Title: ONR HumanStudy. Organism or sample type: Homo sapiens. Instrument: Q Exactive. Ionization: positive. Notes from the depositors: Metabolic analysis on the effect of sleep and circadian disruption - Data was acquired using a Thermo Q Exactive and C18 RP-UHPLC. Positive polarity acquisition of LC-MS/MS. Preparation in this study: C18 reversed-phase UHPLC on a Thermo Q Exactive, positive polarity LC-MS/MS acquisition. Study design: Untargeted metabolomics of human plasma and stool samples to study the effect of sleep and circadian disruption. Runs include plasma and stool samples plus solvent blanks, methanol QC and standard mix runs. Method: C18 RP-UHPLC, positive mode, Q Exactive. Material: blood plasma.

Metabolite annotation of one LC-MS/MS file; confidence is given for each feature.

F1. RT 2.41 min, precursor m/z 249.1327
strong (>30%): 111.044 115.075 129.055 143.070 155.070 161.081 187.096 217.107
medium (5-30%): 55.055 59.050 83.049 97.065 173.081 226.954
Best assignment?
C11H21O6+; most likely C11H20O6 as [M+H]+. No structure assigned.
Possible structures for C11H20O6 [M+H]+ (probability): 6-O-[2-(2-hydroxyethoxy)ethyl] 1-O-methyl hexanedioate, COC(=O)CCCCC(=O)OCCOCCO (in silico) 7%; O=C(O)CCCCCC(=O)OCCOCCO (in silico) 4%; COCCOC(=O)CCCCC(=O)OCCO (in silico) 3%; other 86%
Fragment ions: m/z 55.055 C4H7+; m/z 59.050 C3H7O+; m/z 83.049 C5H7O+; m/z 97.065 C6H9O+; m/z 111.044 C6H7O2+; m/z 115.075 C6H11O2+; m/z 129.055 C6H9O3+; m/z 143.070 C7H11O3+; m/z 155.070 C8H11O3+; m/z 161.081 C7H13O4+; m/z 173.081 C8H13O4+; m/z 187.096 C9H15O4+; m/z 217.107 C10H17O5+

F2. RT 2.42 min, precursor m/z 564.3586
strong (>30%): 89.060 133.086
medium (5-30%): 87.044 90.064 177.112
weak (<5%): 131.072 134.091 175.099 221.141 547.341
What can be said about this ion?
Neutral formula C24H50O13 ([M+NH4]+); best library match dodecaethylene glycol, SMILES OCCOCCOCCOCCOCCOCCOCCOCCOCCOCCOCCOCCO. (Organic oxygen compounds > Organooxygen compounds).
Fragment ions: m/z 87.044 C4H7O2+; m/z 89.060 C4H9O2+; m/z 133.086 C6H13O3+; m/z 177.112 C8H17O4+

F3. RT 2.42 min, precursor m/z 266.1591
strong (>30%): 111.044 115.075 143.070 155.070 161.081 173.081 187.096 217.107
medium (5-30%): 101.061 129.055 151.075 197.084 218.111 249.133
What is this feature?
C11H24NO6+; most likely C11H20O6 as [M+NH4]+. No structure assigned.
Possible structures for C11H20O6 [M+NH4]+ (probability): 6-O-[2-(2-hydroxyethoxy)ethyl] 1-O-methyl hexanedioate, COC(=O)CCCCC(=O)OCCOCCO (in silico) 15%; O=C(O)CCCCCC(=O)OCCOCCO (in silico) 3%; other 82%
Fragment ions: m/z 101.061 C5H9O2+; m/z 111.044 C6H7O2+; m/z 115.075 C6H11O2+; m/z 129.055 C6H9O3+; m/z 143.070 C7H11O3+; m/z 151.075 C9H11O2+; m/z 155.070 C8H11O3+; m/z 161.081 C7H13O4+; m/z 173.081 C8H13O4+; m/z 187.096 C9H15O4+; m/z 217.107 C10H17O5+; m/z 249.133 C11H21O6+

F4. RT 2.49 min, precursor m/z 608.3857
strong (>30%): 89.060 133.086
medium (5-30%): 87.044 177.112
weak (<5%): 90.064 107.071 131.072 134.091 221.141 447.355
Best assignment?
[M+NH4]+ of C26H54O14. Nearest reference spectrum HO-PEG13-OH, OCCOCCOCCOCCOCCOCCOCCOCCOCCOCCOCCOCCOCCO; the fit is partial, so an isomer is as likely.
Fragment ions: m/z 87.044 C4H7O2+; m/z 89.060 C4H9O2+; m/z 133.086 C6H13O3+; m/z 177.112 C8H17O4+

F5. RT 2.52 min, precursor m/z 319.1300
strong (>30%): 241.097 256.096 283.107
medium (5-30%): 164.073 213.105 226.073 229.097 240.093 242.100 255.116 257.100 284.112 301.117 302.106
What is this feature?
C16H19N2O5+; most likely C16H18N2O5 as [M+H]+. No structure assigned.
Possible structures for C16H18N2O5 [M+H]+ (probability): C=CC1=C(C)C(=O)NC1(O)C=C1NC(=O)C(CCC(=O)O)=C1C 19%; C=CC1=C(C)C(=O)NC1=CC1(O)NC(=O)C(CCC(=O)O)=C1C 8%; C=CC1=C(C)C(O)(C=C2NC(=O)C(CCC(=O)O)=C2C)NC1=O 6%; other 67%
Fragment ions: m/z 226.073 C13H10N2O2+•; m/z 229.097 C13H13N2O2+; m/z 241.097 C14H13N2O2+; m/z 256.096 C15H14NO3+; m/z 283.107 C16H15N2O3+; m/z 301.117 C16H17N2O4+

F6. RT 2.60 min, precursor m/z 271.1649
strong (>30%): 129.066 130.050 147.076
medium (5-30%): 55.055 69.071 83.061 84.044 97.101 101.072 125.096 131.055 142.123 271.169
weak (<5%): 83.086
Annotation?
C13H23N2O4+; most likely C13H22N2O4 as [M+H]+. No structure assigned. Class: Carboxylic acids and derivatives.
Fragment ions: m/z 55.055 C4H7+; m/z 69.071 C5H9+; m/z 83.061 C4H7N2+; m/z 83.086 C6H11+; m/z 84.044 C4H6NO+; m/z 97.101 C7H13+; m/z 101.072 C4H9N2O+; m/z 125.096 C8H13O+; m/z 129.066 C5H9N2O2+; m/z 130.050 C5H8NO3+; m/z 142.123 C8H16NO+; m/z 147.076 C5H11N2O3+

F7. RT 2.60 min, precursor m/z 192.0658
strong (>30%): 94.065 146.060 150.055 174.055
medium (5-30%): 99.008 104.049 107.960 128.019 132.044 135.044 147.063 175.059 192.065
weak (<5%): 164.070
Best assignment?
C10H10NO3+; most likely C10H9NO3 as [M+H]+. No structure assigned.
Fragment ions: m/z 94.065 C6H8N+; m/z 99.008 C4H3O3+; m/z 104.049 C7H6N+; m/z 132.044 C8H6NO+; m/z 135.044 C8H7O2+; m/z 146.060 C9H8NO+; m/z 150.055 C8H8NO2+; m/z 164.070 C9H10NO2+; m/z 174.055 C10H8NO2+; m/z 192.065 C10H10NO3+ (precursor)

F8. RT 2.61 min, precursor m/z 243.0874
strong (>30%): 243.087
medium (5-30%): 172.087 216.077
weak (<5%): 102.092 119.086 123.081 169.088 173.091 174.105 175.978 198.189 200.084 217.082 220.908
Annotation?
Best structure, with high confidence: lumichrome, Cc1cc2nc3[nH]c(=O)[nH]c(=O)c3nc2cc1C (C12H10N4O2, [M+H]+). Class: Pteridines and derivatives.
Possible structures for C12H10N4O2 [M+H]+ (probability): lumichrome, Cc1cc2nc3[nH]c(=O)[nH]c(=O)c3nc2cc1C 90%; other 10%
Fragment ions: m/z 119.086 C9H11+; m/z 172.087 C10H10N3+; m/z 216.077 C11H10N3O2+; m/z 243.087 C12H11N4O2+ (precursor)

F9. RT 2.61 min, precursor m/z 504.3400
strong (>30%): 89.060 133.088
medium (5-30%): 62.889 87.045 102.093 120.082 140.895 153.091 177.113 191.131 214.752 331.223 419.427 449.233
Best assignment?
Ion formula C22H50NO11+; adduct and structure open. Class: Organooxygen compounds.
Fragment ions: m/z 87.045 C4H7O2+; m/z 89.060 C4H9O2+; m/z 153.091 C9H13O2+; m/z 177.113 C8H17O4+

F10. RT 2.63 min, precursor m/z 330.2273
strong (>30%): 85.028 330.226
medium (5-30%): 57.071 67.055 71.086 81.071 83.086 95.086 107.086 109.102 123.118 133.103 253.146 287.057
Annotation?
Ion formula C17H32NO5+; adduct and structure open. Class: Fatty Acyls.
Fragment ions: m/z 57.071 C4H9+; m/z 67.055 C5H7+; m/z 71.086 C5H11+; m/z 81.071 C6H9+; m/z 83.086 C6H11+; m/z 85.028 C4H5O2+; m/z 95.086 C7H11+; m/z 107.086 C8H11+; m/z 109.102 C8H13+; m/z 123.118 C9H15+; m/z 330.226 C17H32NO5+ (precursor)

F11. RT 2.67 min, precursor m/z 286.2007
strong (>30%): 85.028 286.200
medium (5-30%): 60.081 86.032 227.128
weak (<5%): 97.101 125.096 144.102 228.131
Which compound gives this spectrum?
Ion formula C15H28NO4+; adduct and structure open. Class: Fatty Acyls.
Fragment ions: m/z 60.081 C3H10N+; m/z 85.028 C4H5O2+; m/z 97.101 C7H13+; m/z 227.128 C12H19O4+; m/z 286.200 C15H28NO4+ (precursor)

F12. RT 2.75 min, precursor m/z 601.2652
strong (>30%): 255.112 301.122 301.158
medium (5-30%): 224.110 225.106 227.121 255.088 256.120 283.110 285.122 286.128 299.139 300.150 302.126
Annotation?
C33H37N4O7+; most likely C33H36N4O7 as [M+H]+. No structure assigned. Class: Tetrapyrroles and derivatives.
Fragment ions: m/z 255.112 C15H15N2O2+; m/z 256.120 C15H16N2O2+•; m/z 285.122 C16H17N2O3+; m/z 299.139 C17H19N2O3+; m/z 300.150 C20H18N3+; m/z 301.122 C21H17O2+; m/z 301.158 C22H21O+

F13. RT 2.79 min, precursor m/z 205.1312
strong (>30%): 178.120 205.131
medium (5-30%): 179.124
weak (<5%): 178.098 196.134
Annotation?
Ion formula C10H18N2NaO+; adduct and structure open.
Fragment ions: m/z 178.120 C9H17NNaO+; m/z 205.131 C10H18N2NaO+ (precursor)

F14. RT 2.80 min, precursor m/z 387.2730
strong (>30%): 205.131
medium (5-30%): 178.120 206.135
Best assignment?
Ion formula C20H36N4NaO2+; adduct and structure open.
Fragment ions: m/z 178.120 C9H17NNaO+; m/z 205.131 C10H18N2NaO+

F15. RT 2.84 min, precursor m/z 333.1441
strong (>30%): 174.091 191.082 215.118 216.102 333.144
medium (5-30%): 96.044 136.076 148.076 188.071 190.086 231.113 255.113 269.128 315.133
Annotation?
C17H21N2O5+; most likely C17H20N2O5 as [M+H]+. No structure assigned.
Fragment ions: m/z 96.044 C5H6NO+; m/z 136.076 C8H10NO+; m/z 148.076 C9H10NO+; m/z 174.091 C11H12NO+; m/z 188.071 C11H10NO2+; m/z 190.086 C11H12NO2+; m/z 191.082 C10H11N2O2+; m/z 215.118 C13H15N2O+; m/z 216.102 C13H14NO2+; m/z 231.113 C13H15N2O2+; m/z 255.113 C15H15N2O2+; m/z 269.128 C16H17N2O2+; m/z 315.133 C17H19N2O4+; m/z 333.144 C17H21N2O5+ (precursor)

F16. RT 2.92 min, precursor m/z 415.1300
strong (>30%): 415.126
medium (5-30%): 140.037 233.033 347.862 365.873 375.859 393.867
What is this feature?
Unknown.

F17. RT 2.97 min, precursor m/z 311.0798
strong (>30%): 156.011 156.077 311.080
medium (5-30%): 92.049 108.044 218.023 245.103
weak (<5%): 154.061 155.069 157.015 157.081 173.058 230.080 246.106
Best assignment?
[M+H]+ of Sulfadimethoxine (C12H14N4O4S); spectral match. COc1cc(NS(=O)(=O)c2ccc(N)cc2)nc(OC)n1 Alternative with the same formula: Sulfadoxine (COc1ncnc(NS(=O)(=O)c2ccc(N)cc2)c1OC). Compound class: Benzenoids > Benzene and substituted derivatives.
Fragment ions: m/z 92.049 C6H6N+; m/z 108.044 C6H6NO+; m/z 154.061 C6H8N3O2+; m/z 156.011 C6H6NO2S+; m/z 156.077 C6H10N3O2+; m/z 218.023 C6H8N3O4S+; m/z 245.103 C12H13N4O2+; m/z 311.080 C12H15N4O4S+ (precursor)

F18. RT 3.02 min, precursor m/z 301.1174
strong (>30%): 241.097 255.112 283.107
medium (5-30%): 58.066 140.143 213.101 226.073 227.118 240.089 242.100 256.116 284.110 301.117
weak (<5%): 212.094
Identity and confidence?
C16H17N2O4+; most likely C16H16N2O4 as [M+H]+. No structure assigned.
Fragment ions: m/z 58.066 C3H8N+; m/z 213.101 C13H13N2O+; m/z 227.118 C14H15N2O+; m/z 241.097 C14H13N2O2+; m/z 255.112 C15H15N2O2+; m/z 283.107 C16H15N2O3+; m/z 301.117 C16H17N2O4+ (precursor)

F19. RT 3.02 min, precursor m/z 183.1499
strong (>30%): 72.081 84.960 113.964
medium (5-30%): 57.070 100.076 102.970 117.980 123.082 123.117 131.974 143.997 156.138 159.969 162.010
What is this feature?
C10H19N2O+; most likely C10H18N2O as [M+H]+. No structure assigned.
Fragment ions: m/z 57.070 C4H9+; m/z 72.081 C4H10N+; m/z 100.076 C5H10NO+; m/z 123.117 C9H15+; m/z 156.138 C9H18NO+

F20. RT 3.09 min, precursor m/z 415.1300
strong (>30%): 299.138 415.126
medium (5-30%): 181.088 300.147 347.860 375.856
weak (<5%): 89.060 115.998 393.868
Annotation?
Unknown.

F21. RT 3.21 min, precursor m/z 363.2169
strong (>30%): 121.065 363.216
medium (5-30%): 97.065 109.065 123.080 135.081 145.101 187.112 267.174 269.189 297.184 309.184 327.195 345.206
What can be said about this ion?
Hydrocortisone, C21H30O5, [M+H]+, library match (level 2). SMILES CC12CCC(=O)C=C1CCC1C2C(O)CC2(C)C1CCC2(O)C(=O)CO. Class: Steroids and steroid derivatives.
Fragment ions: m/z 97.065 C6H9O+; m/z 109.065 C7H9O+; m/z 121.065 C8H9O+; m/z 123.080 C8H11O+; m/z 135.081 C9H11O+; m/z 145.101 C11H13+; m/z 187.112 C13H15O+; m/z 267.174 C19H23O+; m/z 269.189 C19H25O+; m/z 297.184 C20H25O2+; m/z 309.184 C21H25O2+; m/z 327.195 C21H27O3+; m/z 345.206 C21H29O4+; m/z 363.216 C21H31O5+ (precursor)

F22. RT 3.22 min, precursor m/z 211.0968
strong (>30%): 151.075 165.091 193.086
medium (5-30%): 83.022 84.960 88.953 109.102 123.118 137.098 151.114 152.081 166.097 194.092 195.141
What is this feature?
C11H15O4+; most likely C11H14O4 as [M+H]+. No structure assigned. Class: Phenylpropanoic acids.
Possible structures for C11H14O4 [M+H]+ (probability): 3-(3,5-dimethoxyphenyl)propanoic acid, COc1cc(CCC(=O)O)cc(OC)c1 41%; other 59%
Fragment ions: m/z 109.102 C8H13+; m/z 151.075 C9H11O2+; m/z 165.091 C10H13O2+; m/z 193.086 C11H13O3+; m/z 194.092 C11H14O3+•

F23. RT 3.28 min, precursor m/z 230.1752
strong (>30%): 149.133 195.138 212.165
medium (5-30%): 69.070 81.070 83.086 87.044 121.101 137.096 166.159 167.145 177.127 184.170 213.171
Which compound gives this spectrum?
C12H24NO3+; most likely C12H23NO3 as [M+H]+. No structure assigned. Class: Fatty Acyls.
Possible structures for C12H23NO3 [M+H]+ (probability): 12-amino-12-oxododecanoic acid, NC(=O)CCCCCCCCCCC(=O)O (in silico) 21%; other 79%
Fragment ions: m/z 69.070 C5H9+; m/z 81.070 C6H9+; m/z 83.086 C6H11+; m/z 87.044 C4H7O2+; m/z 121.101 C9H13+; m/z 137.096 C9H13O+; m/z 149.133 C11H17+; m/z 166.159 C11H20N+; m/z 177.127 C12H17O+; m/z 184.170 C11H22NO+; m/z 195.138 C12H19O2+; m/z 212.165 C12H22NO2+

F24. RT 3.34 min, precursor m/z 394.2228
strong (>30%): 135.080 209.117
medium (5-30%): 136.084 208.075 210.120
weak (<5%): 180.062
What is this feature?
C21H28O6, [M+NH4]+: Bisphenol A bis(2,3-dihydroxypropyl) ether or an isomer (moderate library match). CC(C)(c1ccc(OCC(O)CO)cc1)c1ccc(OCC(O)CO)cc1. Belongs to Benzenoids > Benzene and substituted derivatives.
Fragment ions: m/z 135.080 C9H11O+; m/z 209.117 C12H17O3+

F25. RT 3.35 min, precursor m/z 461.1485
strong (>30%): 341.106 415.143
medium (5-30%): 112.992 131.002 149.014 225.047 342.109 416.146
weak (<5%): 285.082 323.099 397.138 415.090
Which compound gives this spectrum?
Not annotated.

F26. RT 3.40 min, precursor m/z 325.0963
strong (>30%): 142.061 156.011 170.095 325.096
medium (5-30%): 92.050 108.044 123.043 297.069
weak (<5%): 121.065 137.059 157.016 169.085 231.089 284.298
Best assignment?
C13H17N4O4S+; most likely C13H16N4O4S as [M+H]+. No structure assigned. Class: Benzene and substituted derivatives.
Possible structures for C13H16N4O4S [M+H]+ (probability): CCOc1nc(NS(=O)(=O)c2ccc(N)cc2)cc(OC)n1 (in silico) 9%; CCOc1cc(NS(=O)(=O)c2ccc(N)cc2)nc(OC)n1 (in silico) 5%; CCOc1cc(OC)nc(NS(=O)(=O)c2ccc(N)cc2)n1 (in silico) 3%; other 83%
Fragment ions: m/z 92.050 C6H6N+; m/z 108.044 C6H6NO+; m/z 121.065 C8H9O+; m/z 142.061 C5H8N3O2+; m/z 156.011 C6H6NO2S+; m/z 325.096 C13H17N4O4S+ (precursor)

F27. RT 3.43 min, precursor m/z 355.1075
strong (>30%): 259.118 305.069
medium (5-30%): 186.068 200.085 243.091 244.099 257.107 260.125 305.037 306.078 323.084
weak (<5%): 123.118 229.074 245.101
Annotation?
C14H19N4O5S+; most likely C14H18N4O5S as [M+H]+. No structure assigned.
Fragment ions: m/z 200.085 C8H14N3OS+; m/z 229.074 C8H13N4O2S+; m/z 243.091 C9H15N4O2S+; m/z 257.107 C10H17N4O2S+; m/z 259.118 C13H15N4O2+; m/z 305.069 C13H13N4O3S+; m/z 306.078 C13H14N4O3S+•

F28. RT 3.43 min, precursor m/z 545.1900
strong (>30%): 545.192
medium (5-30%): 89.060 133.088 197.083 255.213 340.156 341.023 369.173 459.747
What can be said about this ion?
No confident match or formula.

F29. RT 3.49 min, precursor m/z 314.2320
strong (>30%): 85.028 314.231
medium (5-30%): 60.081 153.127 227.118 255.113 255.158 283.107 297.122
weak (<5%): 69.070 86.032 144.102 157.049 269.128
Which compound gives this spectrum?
acylcarnitine; CAR 10:1; C17H31NO4; [M+H]+.
Fragment ions: m/z 60.081 C3H10N+; m/z 85.028 C4H5O2+; m/z 153.127 C10H17O+; m/z 157.049 C7H9O4+; m/z 255.158 C14H23O4+; m/z 314.231 C17H32NO4+ (precursor)

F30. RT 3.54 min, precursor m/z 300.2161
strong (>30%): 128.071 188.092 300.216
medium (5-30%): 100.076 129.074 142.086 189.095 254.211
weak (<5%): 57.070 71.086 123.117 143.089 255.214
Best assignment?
C16H30NO4+; most likely C16H29NO4 as [M+H]+. No structure assigned. Class: Carboxylic acids and derivatives.
Possible structures for C16H29NO4 [M+H]+ (probability): 4-(2-ethylhexoxy)-4-oxo-2-pyrrolidin-1-ylbutanoic acid, CCCCC(CC)COC(=O)CC(C(=O)O)N1CCCC1 22%; CCCCC(CC)COC(=O)CCN1CCCC1C(=O)O (in silico) 8%; other 70%
Fragment ions: m/z 71.086 C5H11+; m/z 100.076 C5H10NO+; m/z 128.071 C6H10NO2+; m/z 142.086 C7H12NO2+; m/z 188.092 C8H14NO4+; m/z 254.211 C15H28NO2+; m/z 300.216 C16H30NO4+ (precursor)
